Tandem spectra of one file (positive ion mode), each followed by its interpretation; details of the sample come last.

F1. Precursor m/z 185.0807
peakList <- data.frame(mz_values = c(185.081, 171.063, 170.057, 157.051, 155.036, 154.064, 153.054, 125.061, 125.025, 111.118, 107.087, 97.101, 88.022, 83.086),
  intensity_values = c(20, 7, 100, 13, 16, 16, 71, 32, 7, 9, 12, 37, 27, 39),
  ion = c("C9H13O4+ (precursor)", NA, "C8H10O4+•", NA, NA, NA, "C8H9O3+", NA, NA, NA, NA, "C7H13+", NA, "C6H11+"))
Interpretation: Likely formula C9H12O4 ([M+H]+, ion C9H13O4+). Class: Phenols. Confidence 0.97. Retention time: 0.5 min.

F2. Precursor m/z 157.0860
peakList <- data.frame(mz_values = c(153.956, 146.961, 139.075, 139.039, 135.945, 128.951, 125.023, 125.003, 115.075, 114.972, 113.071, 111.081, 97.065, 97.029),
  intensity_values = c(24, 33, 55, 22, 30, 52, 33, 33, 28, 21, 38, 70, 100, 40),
  ion = c(NA, NA, "C8H11O2+", NA, NA, NA, NA, NA, "C6H11O2+", NA, NA, "C7H11O+", "C6H9O+", "C5H5O2+"))
Interpretation: Likely formula C8H12O3 ([M+H]+, ion C8H13O3+). Confidence 0.91. Retention time: 0.5 min.

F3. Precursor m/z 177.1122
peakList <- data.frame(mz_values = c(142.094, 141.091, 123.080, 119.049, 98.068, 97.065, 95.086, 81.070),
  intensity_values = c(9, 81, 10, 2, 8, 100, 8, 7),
  ion = c(NA, "C8H13O2+", "C8H11O+", NA, NA, "C6H9O+", "C7H11+", "C6H9+"))
Interpretation: Likely formula C8H16O4 ([M+H]+, ion C8H17O4+). Confidence 0.97. Retention time: 0.7 min.
Possible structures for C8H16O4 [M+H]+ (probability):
- 0.18 CC(O)C1(O)CCC(O)OC1C (in silico)
- 0.04 2,3-Dihydropyrenophorolic acid, CC(O)CCC(O)CCC(=O)O
- 0.78 something else

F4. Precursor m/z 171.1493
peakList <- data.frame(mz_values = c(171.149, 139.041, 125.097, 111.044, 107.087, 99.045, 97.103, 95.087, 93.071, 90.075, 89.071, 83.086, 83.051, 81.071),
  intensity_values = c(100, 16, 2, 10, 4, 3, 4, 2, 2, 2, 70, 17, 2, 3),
  ion = c("C9H19N2O+ (precursor)", NA, NA, NA, NA, NA, NA, NA, NA, NA, "C3H9N2O+", "C6H11+", NA, NA))
Interpretation: Likely formula C9H18N2O ([M+H]+, ion C9H19N2O+). Confidence 0.91. Retention time: 0.2 min.
Possible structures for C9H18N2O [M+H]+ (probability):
- 0.25 3-Cyclohexyl-1,1-dimethylurea, CN(C)C(=O)NC1CCCCC1
- 0.05 1-Cyclohexyl-3-ethylurea, CCNC(=O)NC1CCCCC1
- 0.70 something else

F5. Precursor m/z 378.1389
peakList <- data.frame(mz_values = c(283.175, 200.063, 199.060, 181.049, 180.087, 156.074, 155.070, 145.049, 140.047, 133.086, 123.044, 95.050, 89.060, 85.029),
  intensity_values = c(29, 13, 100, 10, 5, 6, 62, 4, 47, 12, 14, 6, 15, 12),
  ion = c(NA, NA, "C9H11O5+", "C9H9O4+", "C6H14NO5+", NA, "C8H11O3+", "C6H9O4+", "C7H8O3+•", NA, "C7H7O2+", "C6H7O+", "C4H9O2+", "C4H5O2+"))
Interpretation: Glucosyringic acid, COc1cc(C(=O)O)cc(OC)c1OC1OC(CO)C(O)C(O)C1O or a close isomer (C15H20O10, [M+NH4]+). Class: Tannins. Confidence 0.93. Retention time: 1.0 min.
Possible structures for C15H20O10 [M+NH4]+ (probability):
- 0.40 Glucosyringic acid, COc1cc(C(=O)O)cc(OC)c1OC1OC(CO)C(O)C(O)C1O
- 0.12 Benzoic acid + 1O, 2MeO, O-Hex, COc1cc(C(=O)OC2OC(CO)C(O)C(O)C2O)cc(OC)c1O
- 0.48 something else

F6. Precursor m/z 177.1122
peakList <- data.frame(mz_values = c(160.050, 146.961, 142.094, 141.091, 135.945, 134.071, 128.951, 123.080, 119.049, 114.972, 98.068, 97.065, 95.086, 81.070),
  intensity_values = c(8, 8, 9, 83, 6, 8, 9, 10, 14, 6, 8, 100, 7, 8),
  ion = c(NA, NA, NA, "C8H13O2+", NA, NA, NA, "C8H11O+", NA, NA, NA, "C6H9O+", "C7H11+", "C6H9+"))
Interpretation: Likely formula C8H16O4 ([M+H]+, ion C8H17O4+). Confidence 0.96. Retention time: 0.8 min.
Possible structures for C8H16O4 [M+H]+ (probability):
- 0.18 CC(O)C1(O)CCC(O)OC1C (in silico)
- 0.04 2,3-Dihydropyrenophorolic acid, CC(O)CCC(O)CCC(=O)O
- 0.78 something else

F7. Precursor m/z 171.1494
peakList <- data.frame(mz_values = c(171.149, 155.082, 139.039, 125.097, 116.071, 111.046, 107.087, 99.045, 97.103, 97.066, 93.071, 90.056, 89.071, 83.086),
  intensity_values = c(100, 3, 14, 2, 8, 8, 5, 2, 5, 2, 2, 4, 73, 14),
  ion = c("C9H19N2O+ (precursor)", NA, NA, NA, NA, NA, NA, NA, NA, NA, NA, NA, "C3H9N2O+", "C6H11+"))
Interpretation: Likely formula C9H18N2O ([M+H]+, ion C9H19N2O+). Confidence 0.90. Retention time: 0.0 min.
Possible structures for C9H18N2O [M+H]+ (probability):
- 0.25 3-Cyclohexyl-1,1-dimethylurea, CN(C)C(=O)NC1CCCCC1
- 0.05 1-Cyclohexyl-3-ethylurea, CCNC(=O)NC1CCCCC1
- 0.70 something else

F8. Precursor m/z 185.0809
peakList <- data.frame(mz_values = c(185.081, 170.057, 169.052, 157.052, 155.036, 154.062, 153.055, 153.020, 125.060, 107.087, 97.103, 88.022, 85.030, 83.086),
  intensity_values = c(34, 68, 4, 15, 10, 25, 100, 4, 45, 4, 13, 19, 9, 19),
  ion = c("C9H13O4+ (precursor)", "C8H10O4+•", NA, NA, NA, "C8H10O3+•", "C8H9O3+", NA, "C7H9O2+", NA, NA, NA, NA, "C6H11+"))
Interpretation: Likely formula C9H12O4 ([M+H]+, ion C9H13O4+). Class: Phenols. Confidence 0.99. Retention time: 0.2 min.

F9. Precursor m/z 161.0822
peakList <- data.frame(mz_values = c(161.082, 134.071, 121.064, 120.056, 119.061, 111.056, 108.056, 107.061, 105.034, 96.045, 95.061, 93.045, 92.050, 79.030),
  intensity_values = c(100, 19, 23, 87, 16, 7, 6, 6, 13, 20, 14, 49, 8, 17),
  ion = c("C8H9N4+ (precursor)", "C7H8N3+", "C6H7N3+•", "C6H6N3+", "C7H7N2+", NA, "C5H6N3+", "C6H7N2+", NA, NA, "C5H7N2+", "C5H5N2+", "C6H6N+", "C4H3N2+"))
Interpretation: The ion is C8H9N4+. Confidence 0.97. Retention time: 0.2 min.

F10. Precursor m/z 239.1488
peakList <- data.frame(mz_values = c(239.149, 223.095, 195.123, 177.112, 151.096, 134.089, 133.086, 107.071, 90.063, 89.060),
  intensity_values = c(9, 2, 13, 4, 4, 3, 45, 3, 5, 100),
  ion = c("C10H23O6+ (precursor)", NA, "C8H19O5+", NA, "C6H15O4+", NA, NA, NA, NA, "C4H9O2+"))
Interpretation: The ion is C10H23O6+. Class: Organooxygen compounds. Possibly formed in the source. Confidence 1.00. Retention time: 0.9 min.

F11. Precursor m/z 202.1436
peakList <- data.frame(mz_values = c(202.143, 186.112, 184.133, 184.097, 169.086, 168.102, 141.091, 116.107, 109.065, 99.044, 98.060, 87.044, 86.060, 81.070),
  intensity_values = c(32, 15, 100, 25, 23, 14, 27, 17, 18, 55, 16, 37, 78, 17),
  ion = c("C10H20NO3+ (precursor)", "C9H16NO3+", "C10H18NO2+", NA, NA, "C9H14NO2+", "C8H13O2+", "C6H14NO+", "C7H9O+", "C5H7O2+", "C5H8NO+", "C4H7O2+", "C4H8NO+", "C6H9+"))
Interpretation: Likely formula C10H19NO3 ([M+H]+, ion C10H20NO3+). Confidence 0.96. Retention time: 0.8 min.

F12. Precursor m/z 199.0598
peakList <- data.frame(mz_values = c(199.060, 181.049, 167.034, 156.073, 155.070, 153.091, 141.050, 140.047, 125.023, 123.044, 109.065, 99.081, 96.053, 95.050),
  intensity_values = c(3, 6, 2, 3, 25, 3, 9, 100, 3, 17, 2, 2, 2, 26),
  ion = c("C9H11O5+ (precursor)", "C9H9O4+", "C8H7O4+", NA, "C8H11O3+", NA, NA, "C7H8O3+•", "C6H5O3+", "C7H7O2+", NA, NA, NA, "C6H7O+"))
Interpretation: [M+H]+ of Syringic acid (C9H10O5); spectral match. COc1cc(C(=O)O)cc(OC)c1O. Compound class: Benzenoids / Benzene and substituted derivatives. Retention time: 1.0 min.

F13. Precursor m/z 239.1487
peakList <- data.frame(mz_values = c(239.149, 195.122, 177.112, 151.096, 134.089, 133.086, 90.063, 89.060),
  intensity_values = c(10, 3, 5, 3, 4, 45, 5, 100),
  ion = c("C10H23O6+ (precursor)", NA, NA, NA, NA, NA, NA, "C4H9O2+"))
Interpretation: The ion is C10H23O6+. Class: Organooxygen compounds. Possibly formed in the source. Confidence 1.00. Retention time: 1.1 min.

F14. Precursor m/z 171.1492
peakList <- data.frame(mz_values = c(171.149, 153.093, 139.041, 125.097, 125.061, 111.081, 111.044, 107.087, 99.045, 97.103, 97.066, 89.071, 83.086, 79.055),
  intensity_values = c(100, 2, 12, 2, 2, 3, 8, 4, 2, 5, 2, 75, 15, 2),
  ion = c("C9H19N2O+ (precursor)", NA, NA, NA, NA, NA, NA, NA, NA, NA, NA, "C3H9N2O+", "C6H11+", NA))
Interpretation: Likely formula C9H18N2O ([M+H]+, ion C9H19N2O+). Confidence 0.91. Retention time: 0.3 min.
Possible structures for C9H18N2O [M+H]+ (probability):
- 0.25 3-Cyclohexyl-1,1-dimethylurea, CN(C)C(=O)NC1CCCCC1
- 0.05 1-Cyclohexyl-3-ethylurea, CCNC(=O)NC1CCCCC1
- 0.70 something else

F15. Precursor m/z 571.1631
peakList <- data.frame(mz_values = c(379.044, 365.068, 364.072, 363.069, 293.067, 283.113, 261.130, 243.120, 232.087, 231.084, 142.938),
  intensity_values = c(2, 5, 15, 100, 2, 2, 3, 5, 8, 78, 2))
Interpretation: No annotation. Retention time: 0.7 min.

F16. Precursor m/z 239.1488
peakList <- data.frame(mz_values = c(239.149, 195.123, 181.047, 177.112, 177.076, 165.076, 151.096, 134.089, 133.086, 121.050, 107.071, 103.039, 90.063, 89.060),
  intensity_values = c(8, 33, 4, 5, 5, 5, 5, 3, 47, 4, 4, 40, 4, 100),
  ion = c("C10H23O6+ (precursor)", "C8H19O5+", NA, NA, "C7H13O5+", "C6H13O5+", "C6H15O4+", NA, NA, NA, NA, "C4H7O3+", NA, "C4H9O2+"))
Interpretation: The ion is C10H23O6+. Class: Organooxygen compounds. Possibly formed in the source. Confidence 0.99. Retention time: 0.7 min.

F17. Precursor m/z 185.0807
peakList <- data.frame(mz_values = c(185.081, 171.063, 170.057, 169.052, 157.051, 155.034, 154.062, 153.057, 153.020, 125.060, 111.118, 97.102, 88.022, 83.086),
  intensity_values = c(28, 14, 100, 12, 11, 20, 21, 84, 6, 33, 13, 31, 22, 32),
  ion = c("C9H13O4+ (precursor)", NA, "C8H10O4+•", NA, NA, "C7H7O4+", NA, NA, NA, "C7H9O2+", NA, "C7H13+", NA, "C6H11+"))
Interpretation: Likely formula C9H12O4 ([M+H]+, ion C9H13O4+). Class: Phenols. Confidence 0.98. Retention time: 0.3 min.

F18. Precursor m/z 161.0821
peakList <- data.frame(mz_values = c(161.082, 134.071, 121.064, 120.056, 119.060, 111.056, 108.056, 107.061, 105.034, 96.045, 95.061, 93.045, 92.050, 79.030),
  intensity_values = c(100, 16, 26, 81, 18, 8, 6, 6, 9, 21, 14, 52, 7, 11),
  ion = c("C8H9N4+ (precursor)", "C7H8N3+", "C6H7N3+•", "C6H6N3+", "C7H7N2+", NA, "C5H6N3+", "C6H7N2+", NA, NA, "C5H7N2+", "C5H5N2+", "C6H6N+", "C4H3N2+"))
Interpretation: The ion is C8H9N4+. Confidence 0.97. Retention time: 0.3 min.

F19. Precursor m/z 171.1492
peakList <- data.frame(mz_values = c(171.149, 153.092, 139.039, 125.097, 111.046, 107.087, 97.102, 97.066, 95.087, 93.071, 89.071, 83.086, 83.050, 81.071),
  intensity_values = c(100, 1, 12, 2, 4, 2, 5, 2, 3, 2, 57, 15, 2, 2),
  ion = c("C9H19N2O+ (precursor)", NA, NA, NA, NA, NA, NA, NA, "C7H11+", NA, "C3H9N2O+", "C6H11+", NA, NA))
Interpretation: Likely formula C9H18N2O ([M+H]+, ion C9H19N2O+). Confidence 0.91. Retention time: 0.4 min.
Possible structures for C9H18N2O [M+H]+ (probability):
- 0.25 3-Cyclohexyl-1,1-dimethylurea, CN(C)C(=O)NC1CCCCC1
- 0.05 1-Cyclohexyl-3-ethylurea, CCNC(=O)NC1CCCCC1
- 0.70 something else

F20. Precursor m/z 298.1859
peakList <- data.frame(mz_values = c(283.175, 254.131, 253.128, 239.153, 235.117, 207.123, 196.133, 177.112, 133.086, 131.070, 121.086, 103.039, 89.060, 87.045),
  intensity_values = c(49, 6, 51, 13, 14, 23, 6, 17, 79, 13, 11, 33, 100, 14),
  ion = c(NA, NA, "C10H21O7+", NA, "C10H19O6+", "C9H19O5+", "C11H18NO2+", NA, NA, "C6H11O3+", "C5H13O3+", "C4H7O3+", "C4H9O2+", "C4H7O2+"))
Interpretation: Likely formula C12H24O7 ([M+NH4]+, ion C12H28NO7+). Class: Carboxylic acids and derivatives. Confidence 0.94. Retention time: 1.0 min.
Possible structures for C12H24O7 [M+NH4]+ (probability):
- 0.48 CCOC(=O)COCCOCCOCCOCCO
- 0.52 something else

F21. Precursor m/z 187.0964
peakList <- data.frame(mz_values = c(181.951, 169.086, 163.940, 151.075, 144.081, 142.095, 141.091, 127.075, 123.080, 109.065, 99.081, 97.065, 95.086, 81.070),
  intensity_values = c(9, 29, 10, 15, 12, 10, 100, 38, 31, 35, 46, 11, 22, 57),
  ion = c(NA, "C9H13O3+", NA, "C9H11O2+", NA, NA, "C8H13O2+", "C7H11O2+", "C8H11O+", "C7H9O+", "C6H11O+", "C6H9O+", "C7H11+", "C6H9+"))
Interpretation: Likely formula C9H14O4 ([M+H]+, ion C9H15O4+). Confidence 0.94. Retention time: 0.9 min.

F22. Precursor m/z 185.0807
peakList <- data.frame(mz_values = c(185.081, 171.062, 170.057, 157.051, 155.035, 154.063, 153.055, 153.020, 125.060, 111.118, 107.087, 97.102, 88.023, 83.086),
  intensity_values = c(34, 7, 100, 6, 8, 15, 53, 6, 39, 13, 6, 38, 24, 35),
  ion = c("C9H13O4+ (precursor)", NA, "C8H10O4+•", NA, "C7H7O4+", "C8H10O3+•", "C8H9O3+", NA, "C7H9O2+", NA, NA, "C7H13+", NA, "C6H11+"))
Interpretation: Likely formula C9H12O4 ([M+H]+, ion C9H13O4+). Class: Phenols. Confidence 0.97. Retention time: 0.4 min.

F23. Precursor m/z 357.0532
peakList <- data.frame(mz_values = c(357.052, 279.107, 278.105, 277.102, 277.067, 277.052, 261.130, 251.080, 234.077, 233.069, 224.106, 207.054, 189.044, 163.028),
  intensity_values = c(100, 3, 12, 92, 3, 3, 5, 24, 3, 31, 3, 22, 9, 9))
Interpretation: Unknown. Retention time: 0.6 min.

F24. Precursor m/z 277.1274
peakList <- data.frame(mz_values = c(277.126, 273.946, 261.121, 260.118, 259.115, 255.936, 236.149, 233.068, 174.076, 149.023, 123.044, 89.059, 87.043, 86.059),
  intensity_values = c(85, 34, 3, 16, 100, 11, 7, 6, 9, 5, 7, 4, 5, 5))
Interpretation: No annotation. Retention time: 0.7 min.

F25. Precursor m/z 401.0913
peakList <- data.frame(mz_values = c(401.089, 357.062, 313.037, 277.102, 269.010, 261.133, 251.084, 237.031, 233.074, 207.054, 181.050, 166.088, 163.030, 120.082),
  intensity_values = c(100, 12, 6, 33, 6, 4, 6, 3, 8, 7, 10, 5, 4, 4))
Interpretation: Not annotated. Retention time: 0.6 min.

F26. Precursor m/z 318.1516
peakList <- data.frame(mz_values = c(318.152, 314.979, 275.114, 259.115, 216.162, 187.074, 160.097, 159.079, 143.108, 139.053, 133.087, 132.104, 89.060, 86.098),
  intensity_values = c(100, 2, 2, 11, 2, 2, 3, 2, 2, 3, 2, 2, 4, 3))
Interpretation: No annotation. Retention time: 1.0 min.

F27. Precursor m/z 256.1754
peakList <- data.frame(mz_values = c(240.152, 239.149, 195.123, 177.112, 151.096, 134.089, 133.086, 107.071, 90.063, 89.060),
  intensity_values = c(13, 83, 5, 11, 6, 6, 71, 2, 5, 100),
  ion = c(NA, "C10H23O6+", "C8H19O5+", NA, "C6H15O4+", NA, NA, NA, NA, "C4H9O2+"))
Interpretation: C10H22O6, seen as [M+NH4]+; assigned to pentaethylene glycol, OCCOCCOCCOCCOCCO. Class: Organooxygen compounds. Confidence 0.91. Retention time: 1.0 min.
Possible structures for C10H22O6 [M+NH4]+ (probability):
- 0.91 pentaethylene glycol, OCCOCCOCCOCCOCCO
- 0.09 something else

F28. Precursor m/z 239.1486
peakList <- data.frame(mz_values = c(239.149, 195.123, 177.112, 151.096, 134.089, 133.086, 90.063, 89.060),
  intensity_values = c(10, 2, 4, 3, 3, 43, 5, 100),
  ion = c("C10H23O6+ (precursor)", NA, NA, NA, NA, NA, NA, "C4H9O2+"))
Interpretation: The ion is C10H23O6+. Class: Organooxygen compounds. Possibly formed in the source. Confidence 1.00. Retention time: 1.0 min.

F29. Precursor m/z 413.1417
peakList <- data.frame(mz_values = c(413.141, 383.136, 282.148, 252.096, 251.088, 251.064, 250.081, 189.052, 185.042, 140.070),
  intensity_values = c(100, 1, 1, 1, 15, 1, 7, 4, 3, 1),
  ion = c("C17H26NaO10+ (precursor)", NA, NA, NA, "C11H16NaO5+", NA, "C11H15NaO5+•", "C9H10NaO3+", "C6H10NaO5+", NA))
Interpretation: Likely formula C17H26O10 ([M+Na]+, ion C17H26NaO10+). Confidence 0.99. Retention time: 0.9 min.
Possible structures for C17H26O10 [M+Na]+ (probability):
- 0.48 COc1cc(CC(O)CO)cc(OC)c1OC1OC(CO)C(O)C(O)C1O
- 0.52 something else

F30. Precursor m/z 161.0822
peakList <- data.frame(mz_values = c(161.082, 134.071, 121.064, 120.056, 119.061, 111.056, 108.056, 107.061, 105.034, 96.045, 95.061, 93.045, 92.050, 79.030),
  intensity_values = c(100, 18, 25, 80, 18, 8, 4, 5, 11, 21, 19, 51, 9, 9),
  ion = c("C8H9N4+ (precursor)", "C7H8N3+", "C6H7N3+•", "C6H6N3+", "C7H7N2+", NA, "C5H6N3+", "C6H7N2+", NA, NA, "C5H7N2+", "C5H5N2+", "C6H6N+", "C4H3N2+"))
Interpretation: The ion is C8H9N4+. Confidence 0.97. Retention time: 0.4 min.

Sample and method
Source given for the study: drinking fountain
MS platform: Q Exactive
Preparation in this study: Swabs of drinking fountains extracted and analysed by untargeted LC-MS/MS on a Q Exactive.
Setting: public drinking fountain
Material: drinking fountain swab
Project: Wide MS Course Human Habitat Group 5
Tags: Metabolomics, Meta-metabolimcs
Repository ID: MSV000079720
